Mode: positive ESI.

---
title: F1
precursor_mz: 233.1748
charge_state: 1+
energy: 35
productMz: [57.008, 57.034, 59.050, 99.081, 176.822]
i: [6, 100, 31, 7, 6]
label: [null, "C3H5O+ (loss of C9H20O3)", "C3H7O+ (loss of C9H18O3)", "C6H11O+ (loss of C6H14O3)", null]
Call: Composition C12H25O4+; not identified further. It comes off at 2.4 min.
Chance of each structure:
- 0.15 C=CCOCC(C)OCC(C)OCC(C)O as [M+H]+
- 0.05 Tetrapropylene glycol, CC(O)COC(C)COC(C)COC(C)CO as [M+H-H2O]+
- 0.80 other

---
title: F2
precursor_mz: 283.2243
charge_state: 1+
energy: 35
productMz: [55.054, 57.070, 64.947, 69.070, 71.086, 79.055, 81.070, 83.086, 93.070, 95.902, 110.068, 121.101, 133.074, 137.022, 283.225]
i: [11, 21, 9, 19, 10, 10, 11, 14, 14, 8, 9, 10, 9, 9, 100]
label: ["C4H7+", "C4H9+", null, "C5H9+", "C5H11+", "C6H7+", "C6H9+", "C6H11+", "C7H9+ (loss of C8H23NaO3)", null, null, "C9H13+ (loss of C6H19NaO3)", null, null, "precursor"]
Call: Ion C15H32NaO3+, likely [M+Na]+ of C15H32O3; structure open. Class: Organooxygen compounds. This ion alone may not settle the call. It comes off at 2.4 min.

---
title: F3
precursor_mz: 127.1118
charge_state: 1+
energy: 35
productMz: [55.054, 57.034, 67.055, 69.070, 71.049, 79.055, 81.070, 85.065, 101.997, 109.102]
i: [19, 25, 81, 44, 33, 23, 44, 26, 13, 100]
label: ["C4H7+ (loss of C4H8O)", "C3H5O+ (loss of C5H10)", "C5H7+ (loss of C3H8O)", "C5H9+ (loss of C3H6O)", "C4H7O+ (loss of C4H8)", "C6H7+ (loss of C2H8O)", "C6H9+ (loss of C2H6O)", "C5H9O+ (loss of C3H6)", null, "C8H13+ (loss of H2O)"]
Call: Ion C8H15O+, likely [M+H]+ of C8H14O; structure open. It comes off at 2.4 min.

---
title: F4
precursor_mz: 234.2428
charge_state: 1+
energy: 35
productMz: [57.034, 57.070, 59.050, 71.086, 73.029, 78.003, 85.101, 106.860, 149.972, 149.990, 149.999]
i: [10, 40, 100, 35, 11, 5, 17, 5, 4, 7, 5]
label: ["C3H5O+ (loss of C10H27NO)", "C4H9+ (loss of C9H23NO2)", "C3H7O+ (loss of C10H25NO)", "C5H11+ (loss of C8H21NO2)", null, null, "C6H13+ (loss of C7H19NO2)", null, null, null, null]
Call: Ion C13H32NO2+, likely [M+NH4]+ of C13H28O2; structure open. Class: Organooxygen compounds. It comes off at 2.4 min.

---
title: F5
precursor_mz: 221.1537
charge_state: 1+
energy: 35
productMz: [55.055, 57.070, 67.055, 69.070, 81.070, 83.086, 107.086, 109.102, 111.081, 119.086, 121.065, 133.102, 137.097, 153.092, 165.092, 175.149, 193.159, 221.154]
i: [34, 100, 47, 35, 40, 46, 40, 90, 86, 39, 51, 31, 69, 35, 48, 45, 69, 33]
label: ["C4H7+ (loss of C10H14O2)", "C4H9+ (loss of C10H12O2)", "C5H7+ (loss of C9H14O2)", "C5H9+ (loss of C9H12O2)", "C6H9+ (loss of C8H12O2)", "C6H11+ (loss of C8H10O2)", "C8H11+ (loss of C6H10O2)", "C8H13+ (loss of C6H8O2)", "C7H11O+ (loss of C7H10O)", "C9H11+ (loss of C5H10O2)", "C8H9O+ (loss of C6H12O)", "C10H13+ (loss of C4H8O2)", "C9H13O+ (loss of C5H8O)", "C9H13O2+ (loss of C5H8)", "C10H13O2+ (loss of C4H8)", "C13H19+ (loss of CH2O2)", "C13H21O+ (loss of CO)", "precursor"]
Call: Composition C14H21O2+; not identified further. It comes off at 2.4 min.

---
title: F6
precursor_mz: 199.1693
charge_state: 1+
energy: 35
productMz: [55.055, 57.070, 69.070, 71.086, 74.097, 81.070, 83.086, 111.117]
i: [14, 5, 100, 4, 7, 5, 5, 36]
label: ["C4H7+ (loss of C8H16O2)", "C4H9+ (loss of C8H14O2)", "C5H9+ (loss of C7H14O2)", "C5H11+ (loss of C7H12O2)", null, "C6H9+ (loss of C6H14O2)", "C6H11+ (loss of C6H12O2)", "C8H15+ (loss of C4H8O2)"]
Call: Composition C12H23O2+; not identified further. It comes off at 2.4 min.

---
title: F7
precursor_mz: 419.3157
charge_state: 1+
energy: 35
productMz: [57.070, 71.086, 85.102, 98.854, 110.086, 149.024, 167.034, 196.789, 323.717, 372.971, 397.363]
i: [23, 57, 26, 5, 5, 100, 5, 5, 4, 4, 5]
label: ["C4H9+", "C5H11+", "C6H13+", null, null, "C8H5O3+", "C8H7O4+", null, null, null, null]
Call: C26H43O4+ fits the precursor and fragments; [M+H]+ of C26H42O4. Structure not assigned. It comes off at 2.4 min.

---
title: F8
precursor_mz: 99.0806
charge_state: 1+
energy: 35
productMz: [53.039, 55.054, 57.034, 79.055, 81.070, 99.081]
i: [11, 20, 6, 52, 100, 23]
label: ["C4H5+ (loss of C2H6O)", "C4H7+ (loss of C2H4O)", "C3H5O+ (loss of C3H6)", null, "C6H9+ (loss of H2O)", "precursor"]
Call: Ion C6H11O+, likely [M+H]+ of C6H10O; structure open. It comes off at 2.4 min.
Chance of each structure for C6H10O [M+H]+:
- 0.22 Cyclohexanone, O=C1CCCCC1
- 0.08 3-methylcyclopentanone, CC1CCC(=O)C1
- 0.07 4-hexen-3-one, CC=CC(=O)CC
- 0.63 other

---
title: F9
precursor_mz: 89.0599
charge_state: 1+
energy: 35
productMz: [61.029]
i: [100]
label: ["C2H5O2+ (loss of C2H4)"]
Call: Composition C4H9O2+; not identified further. It comes off at 2.4 min.

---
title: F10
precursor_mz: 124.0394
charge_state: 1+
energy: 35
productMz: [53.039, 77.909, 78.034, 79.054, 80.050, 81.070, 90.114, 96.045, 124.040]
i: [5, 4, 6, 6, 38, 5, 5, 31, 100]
label: ["C4H5+ (loss of C2HNO2)", null, "C5H4N+ (loss of CH2O2)", null, "C5H6N+ (loss of CO2)", null, null, "C5H6NO+ (loss of CO)", "precursor"]
Call: Composition C6H6NO2+; not identified further. Class: Pyridines and derivatives. It comes off at 2.4 min.

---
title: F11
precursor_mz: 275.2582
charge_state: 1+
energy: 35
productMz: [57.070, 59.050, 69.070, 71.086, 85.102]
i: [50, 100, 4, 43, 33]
label: ["C4H9+", "C3H7O+", "C5H9+", "C5H11+", "C6H13+ (loss of C10H22O3)"]
Call: Ion C16H35O3+, likely [M+H]+ of C16H34O3; structure open. It comes off at 2.4 min.
Chance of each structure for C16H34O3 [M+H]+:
- 0.11 1-(1-decoxypropan-2-yloxy)propan-2-ol, CCCCCCCCCCOCC(C)OCC(C)O
- 0.08 CC(C)CCCC(C)CCOCC(C)OCC(C)O (in silico)
- 0.81 other

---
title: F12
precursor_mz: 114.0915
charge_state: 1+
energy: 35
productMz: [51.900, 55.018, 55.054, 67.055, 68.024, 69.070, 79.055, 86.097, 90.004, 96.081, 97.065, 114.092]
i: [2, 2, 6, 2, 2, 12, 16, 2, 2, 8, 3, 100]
label: [null, "C3H3O+ (loss of C3H9N)", "C4H7+ (loss of C2H5NO)", "C5H7+ (loss of CH5NO)", null, "C5H9+ (loss of CH3NO)", "C6H7+ (loss of H2O + NH3)", "C5H12N+ (loss of CO)", null, "C6H10N+ (loss of H2O)", "C6H9O+ (loss of NH3)", "precursor"]
Call: Composition C6H12NO+; not identified further. It comes off at 2.4 min.

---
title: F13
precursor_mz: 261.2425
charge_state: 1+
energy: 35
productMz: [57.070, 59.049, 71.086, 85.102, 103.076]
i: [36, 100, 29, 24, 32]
label: ["C4H9+", "C3H7O+", "C5H11+ (loss of C10H22O3)", "C6H13+ (loss of C9H20O3)", "C5H11O2+ (loss of C10H22O)"]
Call: Ion C15H33O3+, likely [M+H]+ of C15H32O3; structure open. Class: Organooxygen compounds. It comes off at 2.4 min.
Chance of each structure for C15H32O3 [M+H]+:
- 0.45 1-[2-(2-methoxyethoxy)ethoxy]decane, CCCCCCCCCCOCCOCCOC
- 0.55 other

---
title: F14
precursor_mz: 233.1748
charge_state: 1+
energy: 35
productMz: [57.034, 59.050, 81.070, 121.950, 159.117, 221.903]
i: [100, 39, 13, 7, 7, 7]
label: ["C3H5O+ (loss of C9H20O3)", "C3H7O+ (loss of C9H18O3)", "C6H9+ (loss of C6H16O4)", null, null, null]
Call: Composition C12H25O4+; not identified further. It comes off at 2.4 min.
Chance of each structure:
- 0.05 C=CCOCC(C)OCC(C)OCC(C)O as [M+H]+
- 0.05 Tetrapropylene glycol, CC(O)COC(C)COC(C)COC(C)CO as [M+H-H2O]+
- 0.90 other

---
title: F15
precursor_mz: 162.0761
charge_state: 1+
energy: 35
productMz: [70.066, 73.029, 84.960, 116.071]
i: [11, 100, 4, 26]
label: ["C4H8N+ (loss of C2H4O4)", "C3H5O2+ (loss of C3H7NO2)", null, "C5H10NO2+ (loss of CH2O2)"]
Call: Composition C6H12NO4+; not identified further. It comes off at 2.4 min.

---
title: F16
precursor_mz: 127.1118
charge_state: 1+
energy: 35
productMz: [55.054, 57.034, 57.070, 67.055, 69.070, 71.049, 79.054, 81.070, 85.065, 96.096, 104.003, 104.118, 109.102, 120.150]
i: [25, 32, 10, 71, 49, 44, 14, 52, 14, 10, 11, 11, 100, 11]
label: ["C4H7+ (loss of C4H8O)", "C3H5O+ (loss of C5H10)", "C4H9+ (loss of C4H6O)", "C5H7+ (loss of C3H8O)", "C5H9+ (loss of C3H6O)", "C4H7O+ (loss of C4H8)", "C6H7+ (loss of C2H8O)", "C6H9+ (loss of C2H6O)", "C5H9O+ (loss of C3H6)", null, null, null, "C8H13+ (loss of H2O)", null]
Call: Ion C8H15O+, likely [M+H]+ of C8H14O; structure open. It comes off at 2.5 min.

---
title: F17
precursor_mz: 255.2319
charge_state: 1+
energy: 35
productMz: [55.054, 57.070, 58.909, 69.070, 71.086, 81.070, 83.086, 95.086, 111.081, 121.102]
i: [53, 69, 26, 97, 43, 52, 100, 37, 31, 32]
label: ["C4H7+", "C4H9+ (loss of C12H22O2)", null, "C5H9+ (loss of C11H22O2)", "C5H11+ (loss of C11H20O2)", "C6H9+ (loss of C10H22O2)", "C6H11+ (loss of C10H20O2)", "C7H11+ (loss of C9H20O2)", "C7H11O+ (loss of C9H20O)", "C9H13+ (loss of C7H18O2)"]
Call: Composition C16H31O2+; not identified further. Class: Fatty Acyls. It comes off at 2.5 min.

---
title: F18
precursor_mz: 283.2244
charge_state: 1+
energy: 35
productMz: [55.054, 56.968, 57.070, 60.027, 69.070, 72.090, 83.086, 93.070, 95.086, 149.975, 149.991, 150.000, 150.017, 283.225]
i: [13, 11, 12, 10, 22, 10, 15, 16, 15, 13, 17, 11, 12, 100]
label: ["C4H7+", null, "C4H9+", null, "C5H9+", null, "C6H11+", "C7H9+ (loss of C8H23NaO3)", "C7H11+ (loss of C8H21NaO3)", null, null, null, null, "precursor"]
Call: Ion C15H32NaO3+, likely [M+Na]+ of C15H32O3; structure open. Class: Organooxygen compounds. This ion alone may not settle the call. It comes off at 2.5 min.

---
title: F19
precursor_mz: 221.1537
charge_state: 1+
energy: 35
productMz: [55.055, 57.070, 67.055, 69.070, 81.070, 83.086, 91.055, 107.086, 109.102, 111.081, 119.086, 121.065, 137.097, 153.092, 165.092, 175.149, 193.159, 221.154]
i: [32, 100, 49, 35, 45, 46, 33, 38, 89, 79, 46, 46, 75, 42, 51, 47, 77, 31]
label: ["C4H7+ (loss of C10H14O2)", "C4H9+ (loss of C10H12O2)", "C5H7+ (loss of C9H14O2)", "C5H9+ (loss of C9H12O2)", "C6H9+ (loss of C8H12O2)", "C6H11+ (loss of C8H10O2)", "C7H7+ (loss of C7H14O2)", "C8H11+ (loss of C6H10O2)", "C8H13+ (loss of C6H8O2)", "C7H11O+ (loss of C7H10O)", "C9H11+ (loss of C5H10O2)", "C8H9O+ (loss of C6H12O)", "C9H13O+ (loss of C5H8O)", "C9H13O2+ (loss of C5H8)", "C10H13O2+ (loss of C4H8)", "C13H19+ (loss of CH2O2)", "C13H21O+ (loss of CO)", "precursor"]
Call: Composition C14H21O2+; not identified further. It comes off at 2.5 min.

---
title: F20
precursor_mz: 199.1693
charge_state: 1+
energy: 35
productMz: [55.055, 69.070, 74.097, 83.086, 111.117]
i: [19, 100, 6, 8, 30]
label: ["C4H7+ (loss of C8H16O2)", "C5H9+ (loss of C7H14O2)", null, "C6H11+ (loss of C6H12O2)", "C8H15+ (loss of C4H8O2)"]
Call: Composition C12H23O2+; not identified further. It comes off at 2.5 min.

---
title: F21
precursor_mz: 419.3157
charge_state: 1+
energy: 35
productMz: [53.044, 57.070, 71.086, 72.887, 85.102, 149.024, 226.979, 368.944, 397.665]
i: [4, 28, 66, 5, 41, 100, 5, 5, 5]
label: [null, "C4H9+", "C5H11+", null, "C6H13+", "C8H5O3+", null, null, null]
Call: Formula C26H42O4 ([M+H]+), rings plus double bonds: 6. No structure assigned. It comes off at 2.5 min.

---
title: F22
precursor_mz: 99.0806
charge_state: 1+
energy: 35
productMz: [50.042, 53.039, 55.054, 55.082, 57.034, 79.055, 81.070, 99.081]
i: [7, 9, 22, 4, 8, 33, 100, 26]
label: [null, "C4H5+ (loss of C2H6O)", "C4H7+ (loss of C2H4O)", null, "C3H5O+ (loss of C3H6)", null, "C6H9+ (loss of H2O)", "precursor"]
Call: Ion C6H11O+, likely [M+H]+ of C6H10O; structure open. It comes off at 2.5 min.
Chance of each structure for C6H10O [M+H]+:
- 0.21 Cyclohexanone, O=C1CCCCC1
- 0.08 3-methylcyclopentanone, CC1CCC(=O)C1
- 0.07 4-hexen-3-one, CC=CC(=O)CC
- 0.64 other

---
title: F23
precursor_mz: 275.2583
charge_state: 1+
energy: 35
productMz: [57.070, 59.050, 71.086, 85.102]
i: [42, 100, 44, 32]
label: ["C4H9+", "C3H7O+", "C5H11+", "C6H13+ (loss of C10H22O3)"]
Call: Ion C16H35O3+, likely [M+H]+ of C16H34O3; structure open. It comes off at 2.5 min.
Chance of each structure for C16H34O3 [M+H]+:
- 0.11 1-(1-decoxypropan-2-yloxy)propan-2-ol, CCCCCCCCCCOCC(C)OCC(C)O
- 0.08 CC(C)CCCC(C)CCOCC(C)OCC(C)O (in silico)
- 0.81 other

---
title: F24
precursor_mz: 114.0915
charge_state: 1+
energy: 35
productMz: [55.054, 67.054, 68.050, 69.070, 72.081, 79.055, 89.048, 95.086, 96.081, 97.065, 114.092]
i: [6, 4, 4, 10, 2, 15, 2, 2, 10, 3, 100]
label: ["C4H7+ (loss of C2H5NO)", "C5H7+ (loss of CH5NO)", "C4H6N+ (loss of C2H6O)", "C5H9+ (loss of CH3NO)", "C4H10N+ (loss of C2H2O)", "C6H7+ (loss of H2O + NH3)", null, null, "C6H10N+ (loss of H2O)", "C6H9O+ (loss of NH3)", "precursor"]
Call: Composition C6H12NO+; not identified further. It comes off at 2.5 min.

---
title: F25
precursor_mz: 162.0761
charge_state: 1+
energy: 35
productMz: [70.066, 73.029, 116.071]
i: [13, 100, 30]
label: ["C4H8N+ (loss of C2H4O4)", "C3H5O2+ (loss of C3H7NO2)", "C5H10NO2+ (loss of CH2O2)"]
Call: Composition C6H12NO4+; not identified further. It comes off at 2.5 min.

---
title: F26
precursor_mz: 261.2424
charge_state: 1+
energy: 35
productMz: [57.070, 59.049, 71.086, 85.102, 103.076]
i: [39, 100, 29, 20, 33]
label: ["C4H9+", "C3H7O+", "C5H11+ (loss of C10H22O3)", "C6H13+ (loss of C9H20O3)", "C5H11O2+ (loss of C10H22O)"]
Call: Ion C15H33O3+, likely [M+H]+ of C15H32O3; structure open. Class: Organooxygen compounds. It comes off at 2.5 min.
Chance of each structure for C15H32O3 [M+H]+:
- 0.45 1-[2-(2-methoxyethoxy)ethoxy]decane, CCCCCCCCCCOCCOCCOC
- 0.55 other

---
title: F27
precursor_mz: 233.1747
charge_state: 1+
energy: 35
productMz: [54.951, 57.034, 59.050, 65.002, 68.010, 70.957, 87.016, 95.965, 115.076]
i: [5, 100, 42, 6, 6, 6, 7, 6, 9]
label: [null, "C3H5O+ (loss of C9H20O3)", "C3H7O+ (loss of C9H18O3)", "C4HO+ (loss of C8H24O3)", null, null, null, null, "C6H11O2+ (loss of C6H14O2)"]
Call: Composition C12H25O4+; not identified further. It comes off at 2.5 min.
Chance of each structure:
- 0.05 C=CCOCC(C)OCC(C)OCC(C)O as [M+H]+
- 0.05 Tetrapropylene glycol, CC(O)COC(C)COC(C)COC(C)CO as [M+H-H2O]+
- 0.90 other

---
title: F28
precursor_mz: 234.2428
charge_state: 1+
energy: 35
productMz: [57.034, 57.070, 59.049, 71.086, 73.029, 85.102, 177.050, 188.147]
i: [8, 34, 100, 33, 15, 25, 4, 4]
label: ["C3H5O+ (loss of C10H27NO)", "C4H9+ (loss of C9H23NO2)", "C3H7O+ (loss of C10H25NO)", "C5H11+ (loss of C8H21NO2)", null, "C6H13+ (loss of C7H19NO2)", null, null]
Call: Ion C13H32NO2+, likely [M+NH4]+ of C13H28O2; structure open. Class: Organooxygen compounds. It comes off at 2.5 min.

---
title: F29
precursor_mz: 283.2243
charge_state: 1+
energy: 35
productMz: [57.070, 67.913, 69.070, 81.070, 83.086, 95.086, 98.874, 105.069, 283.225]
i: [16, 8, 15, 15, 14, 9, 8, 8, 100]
label: ["C4H9+", null, "C5H9+", "C6H9+", "C6H11+", "C7H11+ (loss of C8H21NaO3)", null, null, "precursor"]
Call: Ion C15H32NaO3+, likely [M+Na]+ of C15H32O3; structure open. Class: Organooxygen compounds. This ion alone may not settle the call. It comes off at 2.5 min.

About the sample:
Sample origin: Vibrio cholerae
Instrument: Thermo Fusion Orbitrap
Material: bacterial cells
Strain: N16961 background
Method: rp pos
This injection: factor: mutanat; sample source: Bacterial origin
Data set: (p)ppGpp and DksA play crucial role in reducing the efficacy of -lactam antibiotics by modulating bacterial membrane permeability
